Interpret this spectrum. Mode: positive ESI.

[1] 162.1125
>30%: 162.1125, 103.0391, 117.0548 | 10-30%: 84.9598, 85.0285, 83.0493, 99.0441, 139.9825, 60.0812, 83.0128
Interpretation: Ion formula C7H16NO3+; adduct and structure open. (p = 0.99). Retention time: 91 s.
Peak formulas, by exact mass: 60.0812 C3H10N+; 83.0128 C4H3O2+ loss of C3H13NO; 83.0493 C5H7O+ loss of C2H9NO2; 85.0285 C4H5O2+ loss of C3H11NO; 99.0441 C5H7O2+ loss of C2H9NO; 103.0391 C4H7O3+ loss of C3H9N; 117.0548 C5H9O3+ loss of C2H7N; 162.1125 C7H16NO3+ (precursor)

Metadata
Source: Homo sapiens
Mass spectrometer: Q Exactive
Study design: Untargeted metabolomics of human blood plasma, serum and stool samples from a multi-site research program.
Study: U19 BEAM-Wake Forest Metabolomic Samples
Keywords: Serum, Plasma, Fecal
